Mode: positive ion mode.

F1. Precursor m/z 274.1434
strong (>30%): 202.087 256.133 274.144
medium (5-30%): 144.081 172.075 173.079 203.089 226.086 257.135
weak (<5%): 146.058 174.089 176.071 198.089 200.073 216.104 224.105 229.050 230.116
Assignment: Ion C16H20NO3+, likely [M+H]+ of C16H19NO3; structure open. Class: Quinolines and derivatives. Retention 84 s.
Ranked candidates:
0.14 COc1c(CC2OC2(C)C)c(=O)n(C)c2ccccc12 as [M+H]+
0.11 Edulinine, COc1c(CC(O)C(C)(C)O)c(=O)n(C)c2ccccc12 as [M+H-H2O]+
0.11 Orijanone, COc1c(CC(=O)C(C)C)c(=O)n(C)c2ccccc12 as [M+H]+
0.06 COc1c2c(nc3c(C)cccc13)OC(C(C)(C)O)C2 as [M+H]+ (in silico)
0.58 not listed
Assigned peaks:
144.081: C10H10N+
172.075: C11H10NO+
202.087: C12H12NO2+ (loss of C4H8O)
226.086: C14H12NO2+ (loss of C2H8O)
256.133: C16H18NO2+ (loss of H2O)
274.144: precursor

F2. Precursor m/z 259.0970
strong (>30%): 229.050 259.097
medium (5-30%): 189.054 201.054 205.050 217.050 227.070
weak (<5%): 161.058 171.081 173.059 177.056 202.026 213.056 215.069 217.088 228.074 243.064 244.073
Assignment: Ion formula C15H15O4+; adduct and structure open. Class: Coumarins and derivatives. Retention 91 s.
Assigned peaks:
171.081: C12H11O+ (loss of C3H4O3)
173.059: C11H9O2+ (loss of C4H6O2)
189.054: C11H9O3+ (loss of C4H6O)
201.054: C12H9O3+ (loss of C3H6O)
205.050: C11H9O4+ (loss of C4H6)
217.050: C12H9O4+ (loss of C3H6)
227.070: C14H11O3+ (loss of CH4O)
229.050: C13H9O4+ (loss of C2H6)
243.064: C14H11O4+ (loss of CH4)
259.097: precursor

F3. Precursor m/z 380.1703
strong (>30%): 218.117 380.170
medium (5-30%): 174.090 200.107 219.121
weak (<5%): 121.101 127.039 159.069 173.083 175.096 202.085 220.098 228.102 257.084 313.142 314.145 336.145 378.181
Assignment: Ion C19H26NO7+, likely [M+H]+ of C19H25NO7; structure open. Retention 95 s.
Assigned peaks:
127.039: C6H7O3+
200.107: C13H14NO+
202.085: C12H12NO2+
218.117: C13H16NO2+
228.102: C14H14NO2+
336.145: C17H22NO6+ (loss of C2H4O)
380.170: precursor

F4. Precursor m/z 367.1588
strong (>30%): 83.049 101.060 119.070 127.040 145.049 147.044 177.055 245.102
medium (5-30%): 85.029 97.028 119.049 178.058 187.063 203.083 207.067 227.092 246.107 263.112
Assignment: Ion C15H27O10+, likely [M+H]+ of C15H26O10; structure open. Class: Saccharolipids. Retention 100 s.
Assigned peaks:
83.049: C5H7O+
85.029: C4H5O2+
97.028: C5H5O2+
101.060: C5H9O2+
119.049: C8H7O+
119.070: C5H11O3+
145.049: C6H9O4+
147.044: C9H7O2+
177.055: C10H9O3+
245.102: C11H17O6+
263.112: C11H19O7+

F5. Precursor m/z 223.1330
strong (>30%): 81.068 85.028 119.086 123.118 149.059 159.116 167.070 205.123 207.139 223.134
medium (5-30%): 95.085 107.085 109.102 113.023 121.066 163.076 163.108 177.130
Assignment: Ion formula C13H19O3+; adduct and structure open. Retention 107 s.
Assigned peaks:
85.028: C4H5O2+
95.085: C7H11+
107.085: C8H11+
113.023: C5H5O3+
121.066: C8H9O+
149.059: C9H9O2+ (loss of C4H10O)
159.116: C12H15+ (loss of CH2O2 + H2O)
163.076: C10H11O2+ (loss of C3H8O)
167.070: C9H11O3+ (loss of C4H8)
223.134: precursor

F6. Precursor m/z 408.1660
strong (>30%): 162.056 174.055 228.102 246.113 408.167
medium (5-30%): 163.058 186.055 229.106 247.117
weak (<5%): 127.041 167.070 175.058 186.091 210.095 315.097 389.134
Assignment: Ion C20H26NO8+, likely [M+H]+ of C20H25NO8; structure open. Retention 111 s.
Assigned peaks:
162.056: C9H8NO2+
174.055: C10H8NO2+
186.055: C11H8NO2+
228.102: C14H14NO2+
246.113: C14H16NO3+
408.167: precursor

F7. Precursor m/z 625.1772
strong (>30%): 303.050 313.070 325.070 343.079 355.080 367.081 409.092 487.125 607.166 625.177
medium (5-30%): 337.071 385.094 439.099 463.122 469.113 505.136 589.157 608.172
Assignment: Ion formula C28H33O16+; adduct and structure open. Retention 114 s.
Assigned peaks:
303.050: C15H11O7+
313.070: C17H13O6+
325.070: C18H13O6+
337.071: C19H13O6+
355.080: C19H15O7+
367.081: C20H15O7+
463.122: C22H23O11+
487.125: C24H23O11+
589.157: C28H29O14+ (loss of 2 H2O)
607.166: C28H31O15+ (loss of H2O)
625.177: precursor

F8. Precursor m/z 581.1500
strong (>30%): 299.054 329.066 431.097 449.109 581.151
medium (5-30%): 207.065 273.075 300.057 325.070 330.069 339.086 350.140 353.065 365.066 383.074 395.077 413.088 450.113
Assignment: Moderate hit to 2''-O-beta-D-Xylopyranosylorientin, O=c1cc(-c2ccc(O)c(O)c2)oc2c(C3OC(CO)C(O)C(O)C3OC3OCC(O)C(O)C3O)c(O)cc(O)c12; C26H28O15 as [M+H]+. The formula is firmer than the structure. Compound class: Phenylpropanoids and polyketides / Flavonoids. Retention 121 s.
Assigned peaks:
299.054: C16H11O6+
325.070: C18H13O6+
329.066: C17H13O7+
339.086: C19H15O6+
353.065: C19H13O7+
431.097: C21H19O10+
449.109: C21H21O11+
581.151: precursor

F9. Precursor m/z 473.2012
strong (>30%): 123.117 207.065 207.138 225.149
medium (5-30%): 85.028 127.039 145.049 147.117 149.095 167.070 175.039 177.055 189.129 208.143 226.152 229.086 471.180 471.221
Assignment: Ion C22H33O11+, likely [M+H]+ of C22H32O11; structure open. Retention 128 s.
Assigned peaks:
85.028: C4H5O2+
123.117: C9H15+
127.039: C6H7O3+
145.049: C6H9O4+
147.117: C11H15+
149.095: C10H13O+
167.070: C9H11O3+
175.039: C10H7O3+
177.055: C10H9O3+
207.065: C11H11O4+
207.138: C13H19O2+
225.149: C13H21O3+
229.086: C14H13O3+

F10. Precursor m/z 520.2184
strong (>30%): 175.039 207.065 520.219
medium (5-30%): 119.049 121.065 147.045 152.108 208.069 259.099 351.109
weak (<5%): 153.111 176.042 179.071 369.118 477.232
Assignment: Ion C26H34NO10+, likely [M+H]+ of C26H33NO10; structure open. Class: Cinnamic acids and derivatives. Retention 135 s.
Ranked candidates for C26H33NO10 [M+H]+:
0.21 CNCCc1ccc(OC2OC(COC(=O)C=Cc3cc(OC)c(O)c(OC)c3)C(O)C(O)C2O)cc1 (in silico)
0.79 not listed
Assigned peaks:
119.049: C8H7O+
121.065: C8H9O+
152.108: C9H14NO+
175.039: C10H7O3+
207.065: C11H11O4+
520.219: precursor

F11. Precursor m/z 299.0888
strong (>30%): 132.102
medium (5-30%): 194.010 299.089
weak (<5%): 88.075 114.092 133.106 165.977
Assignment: Ion C13H19N2O2S2+, likely [M+H]+ of C13H18N2O2S2; structure open. Retention 138 s.
Ranked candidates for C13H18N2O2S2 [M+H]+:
0.21 OCCN(CCO)CCSc1nc2ccccc2s1 (in silico)
0.79 not listed
Assigned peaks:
88.075: C4H10NO+
114.092: C6H12NO+
132.102: C6H14NO2+
299.089: precursor

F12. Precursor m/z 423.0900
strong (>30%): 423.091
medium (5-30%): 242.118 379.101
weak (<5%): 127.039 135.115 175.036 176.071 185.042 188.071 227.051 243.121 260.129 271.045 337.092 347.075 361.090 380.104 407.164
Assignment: Ion C17H20NaO11+, likely [M+Na]+ of C17H20O11; structure open. Retention 145 s.
Assigned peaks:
175.036: C8H8NaO3+
185.042: C6H10NaO5+
271.045: C11H11O8+
337.092: C16H17O8+ (loss of CH3NaO3)
379.101: C16H20NaO9+ (loss of CO2)
423.091: precursor

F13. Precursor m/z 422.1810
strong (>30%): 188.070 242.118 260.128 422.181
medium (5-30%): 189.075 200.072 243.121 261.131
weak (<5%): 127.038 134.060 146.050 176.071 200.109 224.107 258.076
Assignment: Ion C21H28NO8+, likely [M+H]+ of C21H27NO8; structure open. Class: Quinolines and derivatives. Retention 150 s.
Assigned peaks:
188.070: C11H10NO2+
242.118: C15H16NO2+
260.128: C15H18NO3+
422.181: precursor

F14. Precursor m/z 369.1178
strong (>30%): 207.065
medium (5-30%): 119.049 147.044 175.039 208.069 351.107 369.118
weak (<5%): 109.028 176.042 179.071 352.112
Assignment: Ion formula C17H21O9+; adduct and structure open. Retention 160 s.
Assigned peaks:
119.049: C8H7O+
147.044: C9H7O2+
175.039: C10H7O3+
207.065: C11H11O4+
351.107: C17H19O8+ (loss of H2O)
369.118: precursor

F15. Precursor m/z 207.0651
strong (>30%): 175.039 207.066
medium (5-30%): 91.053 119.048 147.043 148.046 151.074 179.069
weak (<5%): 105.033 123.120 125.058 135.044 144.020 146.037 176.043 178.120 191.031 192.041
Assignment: Ion formula C11H11O4+; adduct and structure open. Retention 170 s.
Ranked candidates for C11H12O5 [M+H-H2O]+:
0.10 Sinapic acid, COc1cc(C=CC(=O)O)cc(OC)c1O
0.90 not listed
Assigned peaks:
105.033: C7H5O+
119.048: C8H7O+ (loss of C3H4O3)
135.044: C8H7O2+ (loss of C3H4O2)
146.037: C9H6O2+•
147.043: C9H7O2+ (loss of C2H4O2)
175.039: C10H7O3+ (loss of CH4O)
179.069: C10H11O3+ (loss of CO)
192.041: C10H8O4+•
207.066: precursor

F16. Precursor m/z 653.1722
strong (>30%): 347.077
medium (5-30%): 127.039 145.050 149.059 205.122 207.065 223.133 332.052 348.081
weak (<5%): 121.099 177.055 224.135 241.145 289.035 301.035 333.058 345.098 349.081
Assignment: Ion formula C29H33O17+; adduct and structure open. Retention 174 s.
Assigned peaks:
127.039: C6H7O3+
145.050: C6H9O4+
149.059: C9H9O2+
205.122: C13H17O2+
207.065: C11H11O4+
223.133: C13H19O3+
332.052: C16H12O8+•
347.077: C17H15O8+

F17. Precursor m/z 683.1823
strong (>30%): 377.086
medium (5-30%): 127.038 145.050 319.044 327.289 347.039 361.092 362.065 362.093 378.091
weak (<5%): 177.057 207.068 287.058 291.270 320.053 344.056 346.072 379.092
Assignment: Ion C30H35O18+, likely [M+H]+ of C30H34O18; structure open. Retention 176 s.
Assigned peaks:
145.050: C6H9O4+
319.044: C15H11O8+
347.039: C16H11O9+
361.092: C18H17O8+
377.086: C18H17O9+

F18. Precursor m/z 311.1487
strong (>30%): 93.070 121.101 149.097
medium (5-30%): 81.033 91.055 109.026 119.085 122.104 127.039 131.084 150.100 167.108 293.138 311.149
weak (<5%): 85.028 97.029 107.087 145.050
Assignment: Ion formula C16H23O6+; adduct and structure open. Retention 183 s.
Assigned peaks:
81.033: C5H5O+
85.028: C4H5O2+
93.070: C7H9+
97.029: C5H5O2+
119.085: C9H11+
121.101: C9H13+
127.039: C6H7O3+
145.050: C6H9O4+
293.138: C16H21O5+ (loss of H2O)
311.149: precursor

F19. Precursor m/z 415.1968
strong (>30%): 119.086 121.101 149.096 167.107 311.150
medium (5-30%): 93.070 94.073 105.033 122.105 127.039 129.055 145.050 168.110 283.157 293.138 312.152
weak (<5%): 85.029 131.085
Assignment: Ion formula C20H31O9+; adduct and structure open. Retention 184 s.
Assigned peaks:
93.070: C7H9+
105.033: C7H5O+
119.086: C9H11+
121.101: C9H13+
127.039: C6H7O3+
129.055: C6H9O3+
131.085: C10H11+
145.050: C6H9O4+
149.096: C10H13O+
167.107: C10H15O2+
293.138: C16H21O5+
311.150: C16H23O6+

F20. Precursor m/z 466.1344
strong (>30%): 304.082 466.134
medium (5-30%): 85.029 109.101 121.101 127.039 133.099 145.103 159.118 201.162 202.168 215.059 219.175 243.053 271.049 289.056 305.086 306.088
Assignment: Ion C21H24NO11+, likely [M+H]+ of C21H23NO11; structure open. Retention 191 s.
Assigned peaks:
85.029: C4H5O2+
109.101: C8H13+
121.101: C9H13+
127.039: C6H7O3+
243.053: C13H9NO4+•
289.056: C11H13O9+
304.082: C15H14NO6+
466.134: precursor

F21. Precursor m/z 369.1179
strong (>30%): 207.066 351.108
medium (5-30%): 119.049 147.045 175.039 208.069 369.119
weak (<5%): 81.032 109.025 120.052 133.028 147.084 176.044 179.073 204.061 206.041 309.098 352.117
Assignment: Ion formula C17H21O9+; adduct and structure open. Class: Cinnamic acids and derivatives. Retention 197 s.
Assigned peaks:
119.049: C8H7O+
175.039: C10H7O3+
207.066: C11H11O4+
351.108: C17H19O8+ (loss of H2O)
369.119: precursor

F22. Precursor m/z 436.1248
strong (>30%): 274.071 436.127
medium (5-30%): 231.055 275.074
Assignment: Ion C20H22NO10+, likely [M+H]+ of C20H21NO10; structure open. Retention 208 s.
Assigned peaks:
274.071: C14H12NO5+
436.127: precursor

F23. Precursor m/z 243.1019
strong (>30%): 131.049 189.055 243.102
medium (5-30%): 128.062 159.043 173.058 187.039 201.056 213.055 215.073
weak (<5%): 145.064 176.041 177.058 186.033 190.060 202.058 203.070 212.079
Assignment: Ion formula C15H15O3+; adduct and structure open. Class: Coumarins and derivatives. Retention 209 s.
Assigned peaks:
131.049: C9H7O+
145.064: C10H9O+ (loss of C5H6O2)
159.043: C10H7O2+ (loss of C5H8O)
187.039: C11H7O3+ (loss of C4H8)
189.055: C11H9O3+ (loss of C4H6)
203.070: C12H11O3+ (loss of C3H4)
213.055: C13H9O3+ (loss of C2H6)
243.102: precursor

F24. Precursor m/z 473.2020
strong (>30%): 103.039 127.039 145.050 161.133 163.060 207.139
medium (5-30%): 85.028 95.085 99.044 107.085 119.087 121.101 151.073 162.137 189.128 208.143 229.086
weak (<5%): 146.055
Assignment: Ion formula C22H33O11+; adduct and structure open. This ion alone may not settle the call. Retention 214 s.
Assigned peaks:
85.028: C4H5O2+
95.085: C7H11+
99.044: C5H7O2+
103.039: C4H7O3+
107.085: C8H11+
121.101: C9H13+
127.039: C6H7O3+
145.050: C6H9O4+
161.133: C12H17+
163.060: C6H11O5+
189.128: C13H17O+
207.139: C13H19O2+
229.086: C14H13O3+

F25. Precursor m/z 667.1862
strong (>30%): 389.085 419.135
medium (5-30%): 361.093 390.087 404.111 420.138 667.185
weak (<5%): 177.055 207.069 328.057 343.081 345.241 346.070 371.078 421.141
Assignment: Ion C30H35O17+, likely [M+H]+ of C30H34O17; structure open. Class: Flavonoids. Retention 246 s.
Assigned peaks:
389.085: C19H17O9+
419.135: C21H23O9+
667.185: precursor

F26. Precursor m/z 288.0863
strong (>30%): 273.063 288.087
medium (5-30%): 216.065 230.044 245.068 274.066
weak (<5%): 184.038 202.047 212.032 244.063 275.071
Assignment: Ion C15H14NO5+, likely [M+H]+ of C15H13NO5; structure open. Retention 248 s.
Assigned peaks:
216.065: C12H10NO3+ (loss of C3H4O2)
230.044: C12H8NO4+ (loss of C3H6O)
273.063: C14H11NO5+•
288.087: precursor

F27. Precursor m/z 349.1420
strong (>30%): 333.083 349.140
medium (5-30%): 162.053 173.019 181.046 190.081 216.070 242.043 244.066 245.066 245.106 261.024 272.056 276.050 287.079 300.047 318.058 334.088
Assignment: Not annotated. Retention 257 s.

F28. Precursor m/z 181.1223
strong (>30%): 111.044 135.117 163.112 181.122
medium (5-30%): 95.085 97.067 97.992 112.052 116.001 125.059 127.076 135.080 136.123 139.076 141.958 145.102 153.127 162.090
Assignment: Ion formula C11H17O2+; adduct and structure open. Retention 269 s.
Assigned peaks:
95.085: C7H11+ (loss of C4H6O2)
111.044: C6H7O2+ (loss of C5H10)
125.059: C7H9O2+ (loss of C4H8)
127.076: C7H11O2+ (loss of C4H6)
135.080: C9H11O+ (loss of C2H6O)
135.117: C10H15+ (loss of CH2O2)
139.076: C8H11O2+ (loss of C3H6)
153.127: C10H17O+ (loss of CO)
163.112: C11H15O+ (loss of H2O)
181.122: precursor

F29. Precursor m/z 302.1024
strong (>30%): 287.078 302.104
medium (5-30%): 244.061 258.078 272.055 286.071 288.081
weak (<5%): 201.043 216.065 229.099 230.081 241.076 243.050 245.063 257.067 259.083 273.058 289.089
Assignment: Ion C16H16NO5+, likely [M+H]+ of C16H15NO5; structure open. Retention 292 s.
Ranked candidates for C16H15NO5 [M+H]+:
0.32 Citpressine I, COc1cc(O)c2c(=O)c3ccc(O)c(OC)c3n(C)c2c1
0.09 grandisine I, COc1cc(O)c2c(=O)c3ccc(OC)c(O)c3n(C)c2c1
0.59 not listed
Assigned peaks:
244.061: C13H10NO4+ (loss of C3H6O)
272.055: C14H10NO5+ (loss of C2H6)
286.071: C15H12NO5+ (loss of CH4)
287.078: C15H13NO5+•
302.104: precursor

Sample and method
Organism or sample type: Citrus sinensis
Mass spectrometer: maXis 4G
Preparation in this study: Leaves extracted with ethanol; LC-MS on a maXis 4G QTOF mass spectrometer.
Study design: Leaf tissue of sweet orange trees from orchards was profiled by untargeted metabolomics. Trees include huanglongbing (greening) affected trees and survivor trees with modest decline.
Material: leaf
Method: maXis 4G LC-MS
Extract: ethanol
Project: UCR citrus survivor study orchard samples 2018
